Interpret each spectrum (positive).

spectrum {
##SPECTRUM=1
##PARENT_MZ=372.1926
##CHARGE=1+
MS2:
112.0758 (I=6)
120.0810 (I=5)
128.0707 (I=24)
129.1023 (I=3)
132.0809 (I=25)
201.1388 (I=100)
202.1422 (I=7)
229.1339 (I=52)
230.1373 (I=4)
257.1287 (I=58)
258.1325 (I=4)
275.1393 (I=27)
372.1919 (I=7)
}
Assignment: Likely formula C20H25N3O4 ([M+H]+, ion C20H26N3O4+). Class: Carboxylic acids and derivatives. Eluted at 168 s.
Annotated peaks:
372.1919: C20H26N3O4+ (precursor)
275.1393: C15H19N2O3+ (loss of C5H7NO)
257.1287: C15H17N2O2+ (loss of C5H9NO2)
229.1339: C14H17N2O+ (loss of C6H9NO3)
201.1388: C13H17N2+ (loss of C7H9NO4)
132.0809: C9H10N+
128.0707: C6H10NO2+
112.0758: C6H10NO+

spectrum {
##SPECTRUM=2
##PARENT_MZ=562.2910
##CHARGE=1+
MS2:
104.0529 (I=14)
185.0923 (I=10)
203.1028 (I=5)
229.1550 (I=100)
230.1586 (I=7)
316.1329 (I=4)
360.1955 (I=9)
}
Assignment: Likely formula C24H43N5O8S ([M+H]+, ion C24H44N5O8S+). Eluted at 163 s.
Annotated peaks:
360.1955: C16H30N3O4S+
229.1550: C11H21N2O3+
203.1028: C8H15N2O4+
185.0923: C8H13N2O3+
104.0529: C4H10NS+

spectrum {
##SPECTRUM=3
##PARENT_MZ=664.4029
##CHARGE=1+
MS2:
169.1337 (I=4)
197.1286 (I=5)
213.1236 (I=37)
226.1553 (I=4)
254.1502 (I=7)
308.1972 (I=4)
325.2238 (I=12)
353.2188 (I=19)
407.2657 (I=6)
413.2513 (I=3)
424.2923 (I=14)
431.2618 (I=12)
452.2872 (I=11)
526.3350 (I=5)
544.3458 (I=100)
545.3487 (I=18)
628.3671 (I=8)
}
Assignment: Likely formula C32H53N7O8 ([M+H]+, ion C32H54N7O8+). Class: Polypeptides. Eluted at 156 s.
Annotated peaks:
544.3458: C24H46N7O7+ (loss of C8H8O)
526.3350: C24H44N7O6+ (loss of C8H10O2)
452.2872: C22H38N5O5+
431.2618: C18H35N6O6+
353.2188: C17H29N4O4+
325.2238: C16H29N4O3+
254.1502: C12H20N3O3+
226.1553: C11H20N3O2+
213.1236: C10H17N2O3+
197.1286: C10H17N2O2+
169.1337: C9H17N2O+

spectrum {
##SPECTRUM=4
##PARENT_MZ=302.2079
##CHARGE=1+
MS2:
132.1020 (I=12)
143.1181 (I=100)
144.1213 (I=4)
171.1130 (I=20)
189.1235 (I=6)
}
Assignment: Likely formula C14H27N3O4 ([M+H]+, ion C14H28N3O4+). Eluted at 150 s.
Possible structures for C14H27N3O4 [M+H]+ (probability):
Gly-Leu-Leu, CC(C)CC(NC(=O)C(CC(C)C)NC(=O)CN)C(=O)O: 7%
Gly-Leu-Ile, CCC(C)C(NC(=O)C(CC(C)C)NC(=O)CN)C(=O)O: 6%
CC(C)CC(N)C(=O)NCC(=O)NC(CC(C)C)C(=O)O: 5%
other: 82%
Annotated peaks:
189.1235: C8H17N2O3+ (loss of C6H11NO)
171.1130: C8H15N2O2+ (loss of C6H13NO2)
143.1181: C7H15N2O+ (loss of C7H13NO3)
132.1020: C6H14NO2+ (loss of C8H14N2O2)

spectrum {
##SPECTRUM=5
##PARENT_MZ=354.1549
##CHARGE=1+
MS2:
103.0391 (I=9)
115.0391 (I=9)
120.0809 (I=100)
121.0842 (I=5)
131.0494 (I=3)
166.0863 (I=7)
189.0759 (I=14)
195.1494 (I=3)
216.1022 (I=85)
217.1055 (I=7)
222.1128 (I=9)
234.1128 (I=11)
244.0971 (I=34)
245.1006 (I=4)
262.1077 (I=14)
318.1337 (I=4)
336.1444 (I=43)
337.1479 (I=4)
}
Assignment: Likely formula C17H23NO7 ([M+H]+, ion C17H24NO7+). Class: Carboxylic acids and derivatives. Eluted at 177 s.
Annotated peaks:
336.1444: C17H22NO6+ (loss of H2O)
262.1077: C14H16NO4+ (loss of C3H8O3)
244.0971: C14H14NO3+ (loss of C3H10O4)
234.1128: C13H16NO3+ (loss of C4H8O4)
222.1128: C12H16NO3+ (loss of C5H8O4)
216.1022: C13H14NO2+ (loss of C4H10O5)
189.0759: C8H13O5+ (loss of C9H11NO2)
166.0863: C9H12NO2+ (loss of C8H12O5)
115.0391: C5H7O3+
103.0391: C4H7O3+

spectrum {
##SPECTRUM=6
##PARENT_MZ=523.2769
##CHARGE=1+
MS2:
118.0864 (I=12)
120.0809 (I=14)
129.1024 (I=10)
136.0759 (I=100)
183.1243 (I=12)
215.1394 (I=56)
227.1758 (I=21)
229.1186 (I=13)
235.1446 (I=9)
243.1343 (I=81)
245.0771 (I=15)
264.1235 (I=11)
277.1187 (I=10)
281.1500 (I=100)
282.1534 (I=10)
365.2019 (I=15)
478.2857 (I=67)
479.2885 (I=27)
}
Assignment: Likely formula C25H38N4O8 ([M+H]+, ion C25H39N4O8+). Eluted at 151 s.
Annotated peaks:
365.2019: C14H29N4O7+ (loss of C11H10O)
281.1500: C14H21N2O4+
277.1187: C14H17N2O4+
264.1235: C14H18NO4+
245.0771: C9H13N2O6+
243.1343: C11H19N2O4+
235.1446: C13H19N2O2+
229.1186: C10H17N2O4+
227.1758: C12H23N2O2+
215.1394: C10H19N2O3+
183.1243: C8H15N4O+
118.0864: C5H12NO2+

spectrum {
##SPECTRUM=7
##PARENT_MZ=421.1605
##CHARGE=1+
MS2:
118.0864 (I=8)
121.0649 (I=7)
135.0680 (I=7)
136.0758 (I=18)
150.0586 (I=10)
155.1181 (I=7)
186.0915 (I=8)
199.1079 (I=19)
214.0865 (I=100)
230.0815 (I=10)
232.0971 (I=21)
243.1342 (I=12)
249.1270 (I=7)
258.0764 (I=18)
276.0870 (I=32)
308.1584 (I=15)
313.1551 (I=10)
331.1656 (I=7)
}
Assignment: Likely formula C20H24N2O8 ([M+H]+, ion C20H25N2O8+). Eluted at 174 s.
Annotated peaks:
331.1656: C18H23N2O4+ (loss of C2H2O4)
313.1551: C18H21N2O3+ (loss of C2H4O5)
276.0870: C14H14NO5+ (loss of C6H11NO3)
258.0764: C14H12NO4+ (loss of C6H13NO4)
249.1270: C18H17O+ (loss of C2H8N2O7)
243.1342: C11H19N2O4+ (loss of C9H6O4)
232.0971: C13H14NO3+ (loss of C7H11NO5)
230.0815: C13H12NO3+ (loss of C7H13NO5)
214.0865: C13H12NO2+
199.1079: C9H15N2O3+
186.0915: C12H12NO+
155.1181: C8H15N2O+
121.0649: C8H9O+
118.0864: C5H12NO2+

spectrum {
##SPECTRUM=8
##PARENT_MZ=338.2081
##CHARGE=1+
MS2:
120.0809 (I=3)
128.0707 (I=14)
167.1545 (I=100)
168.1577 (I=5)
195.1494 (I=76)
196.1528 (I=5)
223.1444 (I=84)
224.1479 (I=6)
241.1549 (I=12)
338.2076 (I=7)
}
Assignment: Composition C17H28N3O4+; not identified further. Class: Carboxylic acids and derivatives. May be an in-source fragment. Eluted at 151 s.
Annotated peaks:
338.2076: C17H28N3O4+ (precursor)
241.1549: C12H21N2O3+ (loss of C5H7NO)
223.1444: C12H19N2O2+ (loss of C5H9NO2)
195.1494: C11H19N2O+ (loss of C6H9NO3)
167.1545: C10H19N2+ (loss of C7H9NO4)
128.0707: C6H10NO2+

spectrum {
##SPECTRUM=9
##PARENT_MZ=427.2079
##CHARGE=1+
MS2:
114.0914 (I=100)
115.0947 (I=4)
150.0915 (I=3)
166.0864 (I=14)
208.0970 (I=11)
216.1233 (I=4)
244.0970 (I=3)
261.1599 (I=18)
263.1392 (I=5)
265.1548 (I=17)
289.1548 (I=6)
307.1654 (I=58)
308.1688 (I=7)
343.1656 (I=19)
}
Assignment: Likely formula C20H30N2O8 ([M+H]+, ion C20H31N2O8+). Eluted at 171 s.
Annotated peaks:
343.1656: C19H23N2O4+ (loss of CH8O4)
307.1654: C16H23N2O4+ (loss of C4H8O4)
289.1548: C16H21N2O3+ (loss of C4H10O5)
265.1548: C14H21N2O3+ (loss of C6H10O5)
263.1392: C14H19N2O3+ (loss of C6H12O5)
261.1599: C15H21N2O2+ (loss of C5H10O6)
208.0970: C11H14NO3+
166.0864: C9H12NO2+
114.0914: C6H12NO+

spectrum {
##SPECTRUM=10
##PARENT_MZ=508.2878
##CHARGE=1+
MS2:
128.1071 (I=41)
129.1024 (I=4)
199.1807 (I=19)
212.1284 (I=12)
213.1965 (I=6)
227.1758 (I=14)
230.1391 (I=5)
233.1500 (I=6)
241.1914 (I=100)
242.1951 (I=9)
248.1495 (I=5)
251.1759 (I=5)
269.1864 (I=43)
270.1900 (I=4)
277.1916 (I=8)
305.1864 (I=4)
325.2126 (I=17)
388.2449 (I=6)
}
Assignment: Unassigned. Eluted at 169 s.

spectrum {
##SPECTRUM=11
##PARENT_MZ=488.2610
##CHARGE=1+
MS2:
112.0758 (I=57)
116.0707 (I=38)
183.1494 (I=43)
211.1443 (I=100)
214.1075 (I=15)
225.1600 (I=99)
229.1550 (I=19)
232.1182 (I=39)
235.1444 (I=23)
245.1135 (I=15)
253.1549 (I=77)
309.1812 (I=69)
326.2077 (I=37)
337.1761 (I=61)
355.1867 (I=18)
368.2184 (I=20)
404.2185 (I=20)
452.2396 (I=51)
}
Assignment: Likely formula C22H37N3O9 ([M+H]+, ion C22H38N3O9+). Class: Carboxylic acids and derivatives. Eluted at 173 s.
Annotated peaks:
452.2396: C22H34N3O7+ (loss of 2 H2O)
404.2185: C21H30N3O5+ (loss of CH8O4)
368.2184: C18H30N3O5+ (loss of C4H8O4)
355.1867: C17H27N2O6+ (loss of C5H11NO3)
337.1761: C17H25N2O5+ (loss of C5H13NO4)
326.2077: C16H28N3O4+ (loss of C6H10O5)
309.1812: C16H25N2O4+ (loss of C6H13NO5)
253.1549: C13H21N2O3+
245.1135: C10H17N2O5+
235.1444: C13H19N2O2+
232.1182: C10H18NO5+
229.1550: C11H21N2O3+
225.1600: C12H21N2O2+
214.1075: C10H16NO4+
211.1443: C11H19N2O2+
183.1494: C10H19N2O+
116.0707: C5H10NO2+
112.0758: C6H10NO+

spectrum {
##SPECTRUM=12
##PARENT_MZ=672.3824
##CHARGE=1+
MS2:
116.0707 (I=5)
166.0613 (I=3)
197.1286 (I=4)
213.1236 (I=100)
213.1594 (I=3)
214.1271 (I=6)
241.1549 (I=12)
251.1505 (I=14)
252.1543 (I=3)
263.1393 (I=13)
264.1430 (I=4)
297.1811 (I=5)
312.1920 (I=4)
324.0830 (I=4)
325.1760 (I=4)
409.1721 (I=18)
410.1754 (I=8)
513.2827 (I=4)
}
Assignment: No annotation. Eluted at 170 s.

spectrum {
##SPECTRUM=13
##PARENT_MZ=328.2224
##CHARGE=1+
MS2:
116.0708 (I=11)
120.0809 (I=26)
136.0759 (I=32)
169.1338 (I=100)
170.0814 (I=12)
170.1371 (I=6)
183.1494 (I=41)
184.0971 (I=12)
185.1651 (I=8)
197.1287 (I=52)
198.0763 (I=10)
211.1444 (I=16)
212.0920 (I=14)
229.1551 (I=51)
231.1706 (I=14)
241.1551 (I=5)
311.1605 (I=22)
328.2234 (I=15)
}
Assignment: Likely formula C16H29N3O4 ([M+H]+, ion C16H30N3O4+). Eluted at 160 s.
Possible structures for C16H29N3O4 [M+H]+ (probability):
Diprotin B, CC(C)CC(NC(=O)C1CCCN1C(=O)C(N)C(C)C)C(=O)O: 19%
CCC(C)C(NC(=O)C1CCCN1C(=O)C(N)C(C)C)C(=O)O: 9%
other: 72%
Annotated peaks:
328.2234: C16H30N3O4+ (precursor)
241.1551: C12H21N2O3+ (loss of C4H9NO)
231.1706: C11H23N2O3+ (loss of C5H7NO)
229.1551: C11H21N2O3+ (loss of C5H9NO)
212.0920: C10H14NO4+ (loss of C6H16N2)
211.1444: C11H19N2O2+ (loss of C5H11NO2)
198.0763: C9H12NO4+ (loss of C7H18N2)
197.1287: C10H17N2O2+ (loss of C6H13NO2)
185.1651: C10H21N2O+ (loss of C6H9NO3)
184.0971: C9H14NO3+ (loss of C7H16N2O)
183.1494: C10H19N2O+ (loss of C6H11NO3)
170.0814: C8H12NO3+ (loss of C8H18N2O)
169.1338: C9H17N2O+ (loss of C7H13NO3)
116.0708: C5H10NO2+

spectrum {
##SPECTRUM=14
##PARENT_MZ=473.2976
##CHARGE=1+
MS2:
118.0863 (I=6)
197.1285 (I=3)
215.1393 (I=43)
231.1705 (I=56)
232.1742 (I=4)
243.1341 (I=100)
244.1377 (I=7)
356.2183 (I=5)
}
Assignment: Likely formula C22H40N4O7 ([M+H]+, ion C22H41N4O7+). Eluted at 176 s.
Annotated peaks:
356.2183: C17H30N3O5+ (loss of C5H11NO2)
243.1341: C11H19N2O4+
231.1705: C11H23N2O3+
215.1393: C10H19N2O3+
118.0863: C5H12NO2+

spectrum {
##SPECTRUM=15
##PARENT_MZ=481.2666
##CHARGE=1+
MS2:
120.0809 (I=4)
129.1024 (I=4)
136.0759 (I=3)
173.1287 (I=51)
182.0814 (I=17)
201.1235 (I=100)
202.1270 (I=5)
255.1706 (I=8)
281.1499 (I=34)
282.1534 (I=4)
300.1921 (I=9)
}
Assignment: Likely formula C23H36N4O7 ([M+H]+, ion C23H37N4O7+). Class: Polypeptides. Eluted at 153 s.
Possible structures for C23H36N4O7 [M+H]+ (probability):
CCC(C)C(NC(=O)C(N)CO)C(=O)NC(C(=O)NC(Cc1ccc(O)cc1)C(=O)O)C(C)C (in silico): 6%
CC(C)CC(NC(=O)C(N)CO)C(=O)NC(C(=O)NC(Cc1ccc(O)cc1)C(=O)O)C(C)C (in silico): 4%
other: 90%
Annotated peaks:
300.1921: C14H26N3O4+ (loss of C9H11NO3)
281.1499: C14H21N2O4+
255.1706: C13H23N2O3+
201.1235: C9H17N2O3+
182.0814: C9H12NO3+
173.1287: C8H17N2O2+

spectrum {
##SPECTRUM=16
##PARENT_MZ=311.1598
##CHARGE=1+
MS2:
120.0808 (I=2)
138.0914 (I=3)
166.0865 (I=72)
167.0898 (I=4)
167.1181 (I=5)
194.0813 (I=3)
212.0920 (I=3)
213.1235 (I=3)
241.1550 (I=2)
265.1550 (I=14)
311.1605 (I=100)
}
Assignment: Composition C15H23N2O5+; not identified further. Eluted at 162 s.
Annotated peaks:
311.1605: C15H23N2O5+ (precursor)
265.1550: C14H21N2O3+ (loss of CH2O2)
213.1235: C10H17N2O3+ (loss of C5H6O2)
212.0920: C10H14NO4+ (loss of C5H9NO)
194.0813: C10H12NO3+ (loss of C5H11NO2)
167.1181: C9H15N2O+ (loss of C6H8O4)
166.0865: C9H12NO2+ (loss of C6H11NO3)
138.0914: C8H12NO+ (loss of C7H11NO4)

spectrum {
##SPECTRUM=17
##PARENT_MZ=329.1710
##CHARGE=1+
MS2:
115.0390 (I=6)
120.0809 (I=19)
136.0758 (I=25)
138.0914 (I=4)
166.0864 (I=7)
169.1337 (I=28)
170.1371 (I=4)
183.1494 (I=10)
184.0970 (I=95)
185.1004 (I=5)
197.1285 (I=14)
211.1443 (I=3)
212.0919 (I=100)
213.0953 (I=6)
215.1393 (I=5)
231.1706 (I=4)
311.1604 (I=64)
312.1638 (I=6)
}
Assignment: Likely formula C15H24N2O6 ([M+H]+, ion C15H25N2O6+). Class: Carboxylic acids and derivatives. Eluted at 156 s.
Possible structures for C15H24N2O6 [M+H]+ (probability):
CC(C)C(NC(=O)C1CCCN1C(=O)CCCC(=O)O)C(=O)O (in silico): 21%
other: 79%
Annotated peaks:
311.1604: C15H23N2O5+ (loss of H2O)
215.1393: C10H19N2O3+ (loss of C5H6O3)
212.0919: C10H14NO4+ (loss of C5H11NO2)
197.1285: C10H17N2O2+ (loss of C5H8O4)
184.0970: C9H14NO3+ (loss of C6H11NO3)
183.1494: C10H19N2O+ (loss of C5H6O5)
169.1337: C9H17N2O+ (loss of C6H8O5)
166.0864: C9H12NO2+ (loss of C6H13NO4)
138.0914: C8H12NO+ (loss of C7H13NO5)
115.0390: C5H7O3+

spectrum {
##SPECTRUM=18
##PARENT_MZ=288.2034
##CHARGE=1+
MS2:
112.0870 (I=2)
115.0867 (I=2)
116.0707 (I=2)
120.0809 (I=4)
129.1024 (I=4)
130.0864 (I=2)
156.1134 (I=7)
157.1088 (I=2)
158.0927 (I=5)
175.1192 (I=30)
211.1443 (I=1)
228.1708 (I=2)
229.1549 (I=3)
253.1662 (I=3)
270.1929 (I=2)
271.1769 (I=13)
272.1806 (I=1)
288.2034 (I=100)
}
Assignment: Composition C12H26N5O3+; not identified further. Class: Carboxylic acids and derivatives. Eluted at 149 s.
Annotated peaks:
288.2034: C12H26N5O3+ (precursor)
271.1769: C12H23N4O3+ (loss of NH3)
270.1929: C12H24N5O2+ (loss of H2O)
253.1662: C12H21N4O2+ (loss of H2O + NH3)
229.1549: C11H21N2O3+ (loss of CH5N3)
228.1708: C11H22N3O2+ (loss of CH4N2O)
175.1192: C6H15N4O2+ (loss of C6H11NO)
158.0927: C6H12N3O2+ (loss of C6H14N2O)
157.1088: C6H13N4O+ (loss of C6H13NO2)
156.1134: C7H14N3O+ (loss of C5H12N2O2)
130.0864: C6H12NO2+ (loss of C6H14N4O)
116.0707: C5H10NO2+ (loss of C7H16N4O)
115.0867: C5H11N2O+ (loss of C7H15N3O2)
112.0870: C5H10N3+ (loss of C7H16N2O3)

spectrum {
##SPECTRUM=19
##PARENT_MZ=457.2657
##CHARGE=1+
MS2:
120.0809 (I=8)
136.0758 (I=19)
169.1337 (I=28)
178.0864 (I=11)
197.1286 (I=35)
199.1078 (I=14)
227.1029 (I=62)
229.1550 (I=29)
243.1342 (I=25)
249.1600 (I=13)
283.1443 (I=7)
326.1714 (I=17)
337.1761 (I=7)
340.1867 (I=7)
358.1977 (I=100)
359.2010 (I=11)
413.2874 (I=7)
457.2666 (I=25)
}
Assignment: Likely formula C21H36N4O7 ([M+H]+, ion C21H37N4O7+). Eluted at 154 s.
Annotated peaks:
457.2666: C21H37N4O7+ (precursor)
358.1977: C16H28N3O6+ (loss of C5H9NO)
340.1867: C16H26N3O5+ (loss of C5H11NO2)
337.1761: C17H25N2O5+ (loss of C4H12N2O2)
326.1714: C15H24N3O5+ (loss of C6H13NO2)
249.1600: C14H21N2O2+
243.1342: C11H19N2O4+
229.1550: C11H21N2O3+
227.1029: C10H15N2O4+
199.1078: C9H15N2O3+
197.1286: C10H17N2O2+
178.0864: C10H12NO2+
169.1337: C9H17N2O+

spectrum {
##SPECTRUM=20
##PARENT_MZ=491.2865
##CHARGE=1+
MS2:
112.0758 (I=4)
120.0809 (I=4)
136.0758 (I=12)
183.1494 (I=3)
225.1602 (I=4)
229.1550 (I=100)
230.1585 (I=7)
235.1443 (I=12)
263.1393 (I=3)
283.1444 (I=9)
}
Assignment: Likely formula C25H38N4O6 ([M+H]+, ion C25H39N4O6+). Class: Carboxylic acids and derivatives. Eluted at 165 s.
Possible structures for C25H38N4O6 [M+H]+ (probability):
tyrosyl-l-valyl-l-prolyl-l-leucine, CC(C)CC(NC(=O)C1CCCN1C(=O)C(NC(=O)C(N)Cc1ccc(O)cc1)C(C)C)C(=O)O: 46%
CCC(C)C(NC(=O)C1CCCN1C(=O)C(NC(=O)C(N)Cc1ccc(O)cc1)C(C)C)C(=O)O (in silico): 9%
other: 45%
Annotated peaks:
283.1444: C17H19N2O2+
235.1443: C13H19N2O2+
229.1550: C11H21N2O3+
225.1602: C12H21N2O2+

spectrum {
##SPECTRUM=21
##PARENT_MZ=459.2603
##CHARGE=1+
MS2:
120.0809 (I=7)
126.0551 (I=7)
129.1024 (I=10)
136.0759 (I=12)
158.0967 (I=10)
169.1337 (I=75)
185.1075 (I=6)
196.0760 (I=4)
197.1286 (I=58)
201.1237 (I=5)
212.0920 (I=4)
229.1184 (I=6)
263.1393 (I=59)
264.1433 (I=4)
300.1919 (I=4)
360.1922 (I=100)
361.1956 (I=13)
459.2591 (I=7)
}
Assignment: Likely formula C24H34N4O5 ([M+H]+, ion C24H35N4O5+). Class: Polypeptides. Eluted at 173 s.
Possible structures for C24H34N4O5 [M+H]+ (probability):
CC(C)C(N)C(=O)N1CCCC1C(=O)N1CCCC1C(=O)NC(Cc1ccccc1)C(=O)O (in silico): 23%
other: 77%
Annotated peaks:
459.2591: C24H35N4O5+ (precursor)
360.1922: C19H26N3O4+ (loss of C5H9NO)
300.1919: C14H26N3O4+ (loss of C10H9NO)
263.1393: C14H19N2O3+ (loss of C10H16N2O2)
229.1184: C10H17N2O4+
212.0920: C10H14NO4+
201.1237: C9H17N2O3+
197.1286: C10H17N2O2+
196.0760: C13H10NO+
185.1075: C12H13N2+
169.1337: C9H17N2O+
158.0967: C11H12N+
126.0551: C6H8NO2+

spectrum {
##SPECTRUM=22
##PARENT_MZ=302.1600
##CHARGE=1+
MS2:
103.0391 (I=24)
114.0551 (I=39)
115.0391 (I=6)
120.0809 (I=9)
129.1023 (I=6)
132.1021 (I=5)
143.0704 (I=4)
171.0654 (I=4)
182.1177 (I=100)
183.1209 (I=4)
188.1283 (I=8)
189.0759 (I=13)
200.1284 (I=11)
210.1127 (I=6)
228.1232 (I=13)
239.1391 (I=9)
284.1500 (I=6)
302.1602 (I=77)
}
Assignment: Composition C14H24NO6+; not identified further. Eluted at 174 s.
Annotated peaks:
302.1602: C14H24NO6+ (precursor)
284.1500: C14H22NO5+ (loss of H2O)
228.1232: C11H18NO4+ (loss of C3H6O2)
210.1127: C11H16NO3+ (loss of C3H8O3)
200.1284: C10H18NO3+ (loss of C4H6O3)
189.0759: C8H13O5+ (loss of C6H11NO)
188.1283: C9H18NO3+ (loss of C5H6O3)
182.1177: C10H16NO2+ (loss of C4H8O4)
171.0654: C8H11O4+ (loss of C6H13NO2)
143.0704: C7H11O3+ (loss of C7H13NO3)
132.1021: C6H14NO2+ (loss of C8H10O4)
115.0391: C5H7O3+ (loss of C9H17NO3)
114.0551: C5H8NO2+ (loss of C9H16O4)
103.0391: C4H7O3+ (loss of C10H17NO3)

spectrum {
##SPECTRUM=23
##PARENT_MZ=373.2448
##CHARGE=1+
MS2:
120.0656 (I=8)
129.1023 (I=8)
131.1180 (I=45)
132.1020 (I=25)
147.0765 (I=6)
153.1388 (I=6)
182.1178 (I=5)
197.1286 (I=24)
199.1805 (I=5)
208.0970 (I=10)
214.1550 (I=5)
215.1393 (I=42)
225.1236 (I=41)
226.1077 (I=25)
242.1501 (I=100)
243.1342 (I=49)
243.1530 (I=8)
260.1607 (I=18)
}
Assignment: Likely formula C17H32N4O5 ([M+H]+, ion C17H33N4O5+). Eluted at 153 s.
Annotated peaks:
260.1607: C11H22N3O4+ (loss of C6H11NO)
243.1342: C11H19N2O4+ (loss of C6H14N2O)
242.1501: C11H20N3O3+ (loss of C6H13NO2)
226.1077: C11H16NO4+ (loss of C6H17N3O)
225.1236: C11H17N2O3+ (loss of C6H16N2O2)
215.1393: C10H19N2O3+ (loss of C7H14N2O2)
214.1550: C10H20N3O2+ (loss of C7H13NO3)
199.1805: C11H23N2O+ (loss of C6H10N2O4)
197.1286: C10H17N2O2+ (loss of C7H16N2O3)
182.1178: C10H16NO2+ (loss of C7H17N3O3)
153.1388: C9H17N2+
147.0765: C5H11N2O3+
132.1020: C6H14NO2+
131.1180: C6H15N2O+

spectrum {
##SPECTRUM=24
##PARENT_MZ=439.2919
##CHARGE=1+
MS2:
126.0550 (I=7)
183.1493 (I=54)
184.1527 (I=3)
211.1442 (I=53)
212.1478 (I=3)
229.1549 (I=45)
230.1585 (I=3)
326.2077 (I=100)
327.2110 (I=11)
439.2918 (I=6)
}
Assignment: Likely formula C22H38N4O5 ([M+H]+, ion C22H39N4O5+). Class: Polypeptides. Eluted at 172 s.
Possible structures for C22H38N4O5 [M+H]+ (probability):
CC(C)CC(N)C(=O)N1CCCC1C(=O)N1CCCC1C(=O)NC(CC(C)C)C(=O)O: 9%
CCC(C)C(N)C(=O)N1CCCC1C(=O)N1CCCC1C(=O)NC(CC(C)C)C(=O)O (in silico): 7%
CCC(C)C(NC(=O)C1CCCN1C(=O)C1CCCN1C(=O)C(N)CC(C)C)C(=O)O (in silico): 4%
CCC(C)C(N)C(=O)N1CCCC1C(=O)N1CCCC1C(=O)NC(C(=O)O)C(C)CC (in silico): 4%
other: 76%
Annotated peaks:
439.2918: C22H39N4O5+ (precursor)
326.2077: C16H28N3O4+ (loss of C6H11NO)
229.1549: C11H21N2O3+
211.1442: C11H19N2O2+
183.1493: C10H19N2O+
126.0550: C6H8NO2+

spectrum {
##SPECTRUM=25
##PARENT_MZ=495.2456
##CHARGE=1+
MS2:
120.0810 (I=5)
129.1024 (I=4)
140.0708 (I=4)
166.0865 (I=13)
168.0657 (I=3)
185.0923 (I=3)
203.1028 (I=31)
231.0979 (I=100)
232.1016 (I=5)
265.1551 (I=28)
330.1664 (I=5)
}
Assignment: Likely formula C23H34N4O8 ([M+H]+, ion C23H35N4O8+). Eluted at 149 s.
Possible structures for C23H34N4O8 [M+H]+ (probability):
CC(C)C(NC(=O)C(CCC(=O)O)NC(=O)C(N)C(C)O)C(=O)NC(Cc1ccccc1)C(=O)O (in silico): 17%
other: 83%
Annotated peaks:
330.1664: C14H24N3O6+ (loss of C9H11NO2)
265.1551: C14H21N2O3+
231.0979: C9H15N2O5+
203.1028: C8H15N2O4+
166.0865: C9H12NO2+

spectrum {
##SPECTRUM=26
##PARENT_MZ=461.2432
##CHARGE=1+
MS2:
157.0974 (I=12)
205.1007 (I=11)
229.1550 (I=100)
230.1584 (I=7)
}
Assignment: Composition C20H37N4O6S+; not identified further. Class: Carboxylic acids and derivatives. Eluted at 154 s.
Annotated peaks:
229.1550: C11H21N2O3+
157.0974: C7H13N2O2+

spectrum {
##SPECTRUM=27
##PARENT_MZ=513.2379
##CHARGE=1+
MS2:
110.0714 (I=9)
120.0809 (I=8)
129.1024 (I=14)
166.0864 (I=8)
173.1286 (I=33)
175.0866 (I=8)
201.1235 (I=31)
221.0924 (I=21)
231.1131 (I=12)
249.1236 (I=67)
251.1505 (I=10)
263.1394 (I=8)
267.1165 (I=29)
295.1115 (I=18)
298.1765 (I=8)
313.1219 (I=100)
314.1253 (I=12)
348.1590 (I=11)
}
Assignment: Likely formula C23H36N4O7S ([M+H]+, ion C23H37N4O7S+). Class: Carboxylic acids and derivatives. Eluted at 155 s.
Annotated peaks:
313.1219: C14H21N2O4S+
298.1765: C14H24N3O4+
295.1115: C14H19N2O3S+
263.1394: C14H19N2O3+
251.1505: C12H19N4O2+
249.1236: C13H17N2O3+
231.1131: C13H15N2O2+
221.0924: C11H13N2O3+
201.1235: C9H17N2O3+
175.0866: C10H11N2O+
173.1286: C8H17N2O2+
166.0864: C9H12NO2+
110.0714: C5H8N3+

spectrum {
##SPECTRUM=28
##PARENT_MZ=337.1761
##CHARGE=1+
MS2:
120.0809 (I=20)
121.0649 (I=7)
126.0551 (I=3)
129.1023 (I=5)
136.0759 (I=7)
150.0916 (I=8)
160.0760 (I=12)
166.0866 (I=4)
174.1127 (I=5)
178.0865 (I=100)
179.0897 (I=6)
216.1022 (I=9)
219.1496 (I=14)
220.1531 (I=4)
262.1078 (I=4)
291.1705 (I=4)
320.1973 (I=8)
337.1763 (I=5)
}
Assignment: Composition C17H25N2O5+; not identified further. Class: Carboxylic acids and derivatives. Eluted at 160 s.
Annotated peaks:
337.1763: C17H25N2O5+ (precursor)
219.1496: C13H19N2O+ (loss of C4H6O4)
216.1022: C13H14NO2+ (loss of C4H11NO3)
178.0865: C10H12NO2+ (loss of C7H13NO3)
174.1127: C8H16NO3+ (loss of C9H9NO2)
160.0760: C10H10NO+ (loss of C7H15NO4)
150.0916: C9H12NO+ (loss of C8H13NO4)
121.0649: C8H9O+

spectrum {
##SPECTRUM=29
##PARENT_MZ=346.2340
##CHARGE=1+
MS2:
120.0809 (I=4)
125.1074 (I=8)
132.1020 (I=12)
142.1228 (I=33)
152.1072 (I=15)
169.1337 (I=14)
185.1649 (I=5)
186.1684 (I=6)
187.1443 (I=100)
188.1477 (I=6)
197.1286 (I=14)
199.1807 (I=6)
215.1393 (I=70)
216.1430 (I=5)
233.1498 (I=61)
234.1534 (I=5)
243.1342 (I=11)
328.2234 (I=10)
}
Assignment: Likely formula C16H31N3O5 ([M+H]+, ion C16H32N3O5+). Eluted at 162 s.
Annotated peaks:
328.2234: C16H30N3O4+ (loss of H2O)
243.1342: C11H19N2O4+ (loss of C5H13NO)
233.1498: C10H21N2O4+ (loss of C6H11NO)
215.1393: C10H19N2O3+ (loss of C6H13NO2)
199.1807: C11H23N2O+ (loss of C5H9NO4)
197.1286: C10H17N2O2+ (loss of C6H15NO3)
187.1443: C9H19N2O2+ (loss of C7H13NO3)
185.1649: C10H21N2O+ (loss of C6H11NO4)
169.1337: C9H17N2O+ (loss of C7H15NO4)
152.1072: C9H14NO+ (loss of C7H18N2O4)
142.1228: C8H16NO+
132.1020: C6H14NO2+
125.1074: C7H13N2+

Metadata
Mass spectrometer: Q Exactive
Study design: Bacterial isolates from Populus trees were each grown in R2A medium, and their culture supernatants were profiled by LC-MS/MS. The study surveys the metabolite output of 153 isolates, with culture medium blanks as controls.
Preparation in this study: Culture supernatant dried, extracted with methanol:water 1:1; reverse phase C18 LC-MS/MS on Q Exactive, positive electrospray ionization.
Sample metadata: method: C18 reverse phase, positive mode, Q Exactive; run type: medium control; extract: methanol-water (1:1)
Project: Populus trees 153 microbial isolates
Repository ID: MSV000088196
